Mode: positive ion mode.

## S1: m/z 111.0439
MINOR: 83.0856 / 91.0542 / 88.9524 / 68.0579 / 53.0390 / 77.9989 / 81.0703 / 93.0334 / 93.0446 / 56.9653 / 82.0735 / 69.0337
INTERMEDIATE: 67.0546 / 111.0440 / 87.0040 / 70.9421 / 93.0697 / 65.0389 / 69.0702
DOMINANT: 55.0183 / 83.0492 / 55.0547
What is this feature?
The ion is C6H7O2+. Confidence 1.00. Eluted at 3.5 min.
Annotated peaks: 53.0390 C4H5+; 55.0183 C3H3O+; 55.0547 C4H7+; 65.0389 C5H5+; 67.0546 C5H7+; 83.0492 C5H7O+; 111.0440 C6H7O2+ (precursor)

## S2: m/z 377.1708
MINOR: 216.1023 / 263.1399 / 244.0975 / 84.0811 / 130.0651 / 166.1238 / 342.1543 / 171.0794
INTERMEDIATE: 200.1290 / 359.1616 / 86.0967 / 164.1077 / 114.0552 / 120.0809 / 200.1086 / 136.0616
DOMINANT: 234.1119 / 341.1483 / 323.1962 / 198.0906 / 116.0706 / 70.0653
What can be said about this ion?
Likely formula C19H24N2O6 ([M+H]+, ion C19H25N2O6+). Class: Carboxylic acids and derivatives. Confidence 0.92. Eluted at 2.4 min.
Annotated peaks: 70.0653 C4H8N+; 84.0811 C5H10N+; 86.0967 C5H12N+; 114.0552 C5H8NO2+; 116.0706 C5H10NO2+; 120.0809 C8H10N+; 130.0651 C9H8N+; 164.1077 C10H14NO+; 171.0794 C12H11O+; 198.0906 C13H12NO+; 200.1290 C10H18NO3+; 216.1023 C13H14NO2+; 234.1119 C13H16NO3+; 244.0975 C14H14NO3+; 263.1399 C14H19N2O3+; 341.1483 C19H21N2O4+; 359.1616 C19H23N2O5+

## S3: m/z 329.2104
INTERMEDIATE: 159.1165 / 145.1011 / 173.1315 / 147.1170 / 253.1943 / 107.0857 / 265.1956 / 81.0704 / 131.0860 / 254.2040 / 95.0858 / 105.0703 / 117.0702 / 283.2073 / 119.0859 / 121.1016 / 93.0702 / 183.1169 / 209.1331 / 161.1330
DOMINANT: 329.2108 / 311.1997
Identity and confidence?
Level 3: related to the [M+H]+ ion of Resibufogenin, CC12CCC(O)CC1CCC1C2CCC2(C)C(c3ccc(=O)oc3)CC3OC312, with -C3H4O (-56.0262 Da). So [M+H]+ of C21H28O3. The formula is firmer than the structure. Eluted at 3.4 min.
Annotated peaks: 81.0704 C6H9+; 93.0702 C7H9+; 95.0858 C7H11+; 105.0703 C8H9+; 107.0857 C8H11+; 117.0702 C9H9+; 119.0859 C9H11+; 121.1016 C9H13+; 131.0860 C10H11+; 145.1011 C11H13+; 147.1170 C11H15+; 159.1165 C12H15+; 161.1330 C12H17+; 173.1315 C13H17+; 253.1943 C19H25+; 265.1956 C20H25+; 311.1997 C21H27O2+; 329.2108 C21H29O3+ (precursor)

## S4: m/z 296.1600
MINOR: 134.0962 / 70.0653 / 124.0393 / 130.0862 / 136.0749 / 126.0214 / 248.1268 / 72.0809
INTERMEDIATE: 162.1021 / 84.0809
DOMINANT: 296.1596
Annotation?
Tentative composition C14H22N3O4+. Confidence 0.60. Eluted at 2.3 min.
Annotated peaks: 70.0653 C4H8N+; 72.0809 C4H10N+; 84.0809 C5H10N+; 124.0393 C6H6NO2+; 130.0862 C6H12NO2+; 134.0962 C9H12N+; 136.0749 C8H10NO+; 162.1021 C9H12N3+; 296.1596 C14H22N3O4+ (precursor)

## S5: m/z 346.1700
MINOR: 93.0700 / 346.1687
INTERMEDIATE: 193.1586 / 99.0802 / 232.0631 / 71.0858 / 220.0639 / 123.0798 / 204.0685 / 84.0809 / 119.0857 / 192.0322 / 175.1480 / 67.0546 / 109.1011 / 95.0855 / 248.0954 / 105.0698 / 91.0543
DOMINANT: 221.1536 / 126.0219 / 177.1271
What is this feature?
The ion is C16H28NO5S+. Confidence 0.99. Eluted at 3.1 min.
Annotated peaks: 67.0546 C5H7+; 71.0858 C5H11+; 84.0809 C5H10N+; 91.0543 C7H7+; 93.0700 C7H9+; 95.0855 C7H11+; 99.0802 C6H11O+; 105.0698 C8H9+; 109.1011 C8H13+; 119.0857 C9H11+; 123.0798 C8H11O+; 126.0219 C2H8NO3S+; 175.1480 C13H19+; 177.1271 C12H17O+; 192.0322 C6H10NO4S+; 193.1586 C13H21O+; 204.0685 C8H14NO3S+; 220.0639 C8H14NO4S+; 221.1536 C14H21O2+; 232.0631 C9H14NO4S+; 248.0954 C10H18NO4S+; 346.1687 C16H28NO5S+ (precursor)

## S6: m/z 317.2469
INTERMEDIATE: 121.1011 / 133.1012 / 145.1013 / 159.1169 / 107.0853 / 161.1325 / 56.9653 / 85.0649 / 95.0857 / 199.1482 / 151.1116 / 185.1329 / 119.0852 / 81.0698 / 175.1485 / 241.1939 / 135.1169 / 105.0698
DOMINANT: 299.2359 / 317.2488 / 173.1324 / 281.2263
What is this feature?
Likely formula C21H32O2 ([M+H]+, ion C21H33O2+). Class: Steroids and steroid derivatives. Confidence 0.82. Eluted at 4.8 min.
Annotated peaks: 81.0698 C6H9+; 85.0649 C5H9O+; 95.0857 C7H11+; 105.0698 C8H9+; 107.0853 C8H11+; 119.0852 C9H11+; 121.1011 C9H13+; 133.1012 C10H13+; 135.1169 C10H15+; 145.1013 C11H13+; 151.1116 C10H15O+; 159.1169 C12H15+; 161.1325 C12H17+; 173.1324 C13H17+; 175.1485 C13H19+; 185.1329 C14H17+; 199.1482 C15H19+; 241.1939 C18H25+; 281.2263 C21H29+; 299.2359 C21H31O+; 317.2488 C21H33O2+ (precursor)
Candidates for C21H32O2 [M+H]+, with the chance of each: 0.29 CC(=O)C1CCC2C3=C(CCC12C)C1(C)CCC(O)CC1CC3; 0.71 none of these

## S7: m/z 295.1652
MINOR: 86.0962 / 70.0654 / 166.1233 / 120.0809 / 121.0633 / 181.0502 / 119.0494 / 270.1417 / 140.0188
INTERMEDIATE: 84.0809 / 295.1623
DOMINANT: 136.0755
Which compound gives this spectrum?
[M+H]+ of C15H22N2O4: H-Tyr-Ile-OH, CCC(C)C(NC(=O)C(N)Cc1ccc(O)cc1)C(=O)O, or an isomer much like it. Class: Carboxylic acids and derivatives. Confidence 0.91. Eluted at 2.5 min.
Annotated peaks: 70.0654 C4H8N+; 84.0809 C5H10N+; 86.0962 C5H12N+; 119.0494 C8H7O+; 120.0809 C8H10N+; 136.0755 C8H10NO+; 166.1233 C10H16NO+; 181.0502 C9H9O4+; 295.1623 C15H23N2O4+ (precursor)
Candidates for C15H22N2O4 [M+H]+, with the chance of each: 0.08 H-Tyr-Ile-OH, CCC(C)C(NC(=O)C(N)Cc1ccc(O)cc1)C(=O)O; 0.08 H-Tyr-Leu-OH, CC(C)CC(NC(=O)C(N)Cc1ccc(O)cc1)C(=O)O; 0.84 none of these

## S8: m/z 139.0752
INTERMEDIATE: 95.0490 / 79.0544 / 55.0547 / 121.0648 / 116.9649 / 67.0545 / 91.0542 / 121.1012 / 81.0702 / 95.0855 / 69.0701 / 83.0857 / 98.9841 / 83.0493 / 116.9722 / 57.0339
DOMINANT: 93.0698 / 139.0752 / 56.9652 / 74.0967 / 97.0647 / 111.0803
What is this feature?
The ion is C8H11O2+. Confidence 1.00. Eluted at 3.3 min.
Annotated peaks: 55.0547 C4H7+; 57.0339 C3H5O+; 67.0545 C5H7+; 69.0701 C5H9+; 79.0544 C6H7+; 81.0702 C6H9+; 83.0493 C5H7O+; 83.0857 C6H11+; 91.0542 C7H7+; 93.0698 C7H9+; 95.0490 C6H7O+; 95.0855 C7H11+; 97.0647 C6H9O+; 111.0803 C7H11O+; 121.0648 C8H9O+; 139.0752 C8H11O2+ (precursor)

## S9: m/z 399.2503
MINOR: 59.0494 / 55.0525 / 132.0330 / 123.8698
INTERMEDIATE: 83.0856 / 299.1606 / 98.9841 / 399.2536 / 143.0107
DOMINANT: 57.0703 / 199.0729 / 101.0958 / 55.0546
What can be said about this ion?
The ion is C18H40O7P+. Class: Organic phosphoric acids and derivatives. Confidence 1.00. Eluted at 6.5 min.
Annotated peaks: 55.0546 C4H7+; 57.0703 C4H9+; 59.0494 C3H7O+; 83.0856 C6H11+; 98.9841 H4O4P+; 101.0958 C6H13O+; 143.0107 C2H8O5P+; 199.0729 C6H16O5P+; 299.1606 C12H28O6P+; 399.2536 C18H40O7P+ (precursor)

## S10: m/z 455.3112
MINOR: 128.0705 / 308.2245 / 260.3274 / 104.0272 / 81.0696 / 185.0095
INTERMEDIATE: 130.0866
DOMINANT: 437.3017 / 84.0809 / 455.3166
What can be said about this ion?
The ion is C24H43N2O6+. Confidence 0.99. Eluted at 3.8 min.
Annotated peaks: 81.0696 C6H9+; 84.0809 C5H10N+; 128.0705 C6H10NO2+; 130.0866 C6H12NO2+; 437.3017 C24H41N2O5+; 455.3166 C24H43N2O6+ (precursor)

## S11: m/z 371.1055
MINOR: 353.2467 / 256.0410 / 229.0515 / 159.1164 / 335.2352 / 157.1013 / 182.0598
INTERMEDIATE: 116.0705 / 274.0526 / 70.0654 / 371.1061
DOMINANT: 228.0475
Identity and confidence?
The ion is C19H19N2O4S+. Class: Carboxylic acids and derivatives. Confidence 0.97. Eluted at 4.5 min.
Annotated peaks: 70.0654 C4H8N+; 116.0705 C5H10NO2+; 228.0475 C13H10NOS+; 274.0526 C14H12NO3S+; 371.1061 C19H19N2O4S+ (precursor)

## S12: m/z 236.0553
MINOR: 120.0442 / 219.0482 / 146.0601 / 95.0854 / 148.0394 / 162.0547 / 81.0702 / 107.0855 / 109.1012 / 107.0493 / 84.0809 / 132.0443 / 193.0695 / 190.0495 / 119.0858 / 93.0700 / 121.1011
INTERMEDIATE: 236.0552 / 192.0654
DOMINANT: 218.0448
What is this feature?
Likely formula C11H9NO5 ([M+H]+, ion C11H10NO5+). Confidence 0.85. Eluted at 3.1 min.
Annotated peaks: 120.0442 C7H6NO+; 146.0601 C9H8NO+; 192.0654 C10H10NO3+; 218.0448 C11H8NO4+; 236.0552 C11H10NO5+ (precursor)

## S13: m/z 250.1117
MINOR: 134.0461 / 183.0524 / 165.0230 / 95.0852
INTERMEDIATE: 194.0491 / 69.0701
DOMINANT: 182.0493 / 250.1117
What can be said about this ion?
The ion is C11H16N5S+. Confidence 1.00. Eluted at 4.2 min.
Annotated peaks: 69.0701 C5H9+; 182.0493 C6H8N5S+; 194.0491 C7H8N5S+; 250.1117 C11H16N5S+ (precursor)

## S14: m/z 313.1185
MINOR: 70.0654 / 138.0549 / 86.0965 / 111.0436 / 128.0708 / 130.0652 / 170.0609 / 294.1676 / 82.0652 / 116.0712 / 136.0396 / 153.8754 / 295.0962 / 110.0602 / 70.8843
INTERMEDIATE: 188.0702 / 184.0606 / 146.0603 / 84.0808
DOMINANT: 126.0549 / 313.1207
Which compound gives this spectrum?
Likely formula C17H16N2O4 ([M+H]+, ion C17H17N2O4+). Confidence 0.97. Eluted at 2.8 min.
Annotated peaks: 70.0654 C4H8N+; 82.0652 C5H8N+; 84.0808 C5H10N+; 110.0602 C6H8NO+; 111.0436 C6H7O2+; 116.0712 C5H10NO2+; 126.0549 C6H8NO2+; 128.0708 C6H10NO2+; 130.0652 C9H8N+; 136.0396 C7H6NO2+; 138.0549 C7H8NO2+; 146.0603 C9H8NO+; 170.0609 C11H8NO+; 184.0606 C8H10NO4+; 188.0702 C11H10NO2+; 313.1207 C17H17N2O4+ (precursor)
Candidates for C17H16N2O4 [M+H]+, with the chance of each: 0.50 Calipyridone C, Cc1cc(O)cc(=O)n1C(Cc1c[nH]c2ccccc12)C(=O)O; 0.03 2-(2,6-dihydroxyanilino)-3-(1H-indol-3-yl)propanoic acid, O=C(O)C(Cc1c[nH]c2ccccc12)Nc1c(O)cccc1O; 0.47 none of these

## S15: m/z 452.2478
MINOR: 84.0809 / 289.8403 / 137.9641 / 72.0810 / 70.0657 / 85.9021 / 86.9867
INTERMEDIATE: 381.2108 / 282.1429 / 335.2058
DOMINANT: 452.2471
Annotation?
Likely formula C19H35N5O6 ([M+Na]+, ion C19H35N5NaO6+). Confidence 0.93. Eluted at 2.0 min.
Annotated peaks: 70.0657 C4H8N+; 72.0810 C4H10N+; 84.0809 C5H10N+; 282.1429 C11H21N3NaO4+; 335.2058 C15H28N4NaO3+; 381.2108 C16H30N4NaO5+; 452.2471 C19H35N5NaO6+ (precursor)

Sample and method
Organism: Mus musculus
MS platform: Q Exactive
Sample: latitude and longitude as deposited: 42.06 N, 87.67 W; material: stool; treatment: BBS (control); method: C18 reverse phase, positive mode, Q Exactive; extract: methanol-water (1:1); strain: C57BL/6N; time: post stress; sleep: sleep deprivation
Study: ONR Primary - Stool
Keywords: sleep, GNPS, ONR, Stool, Metabolomics
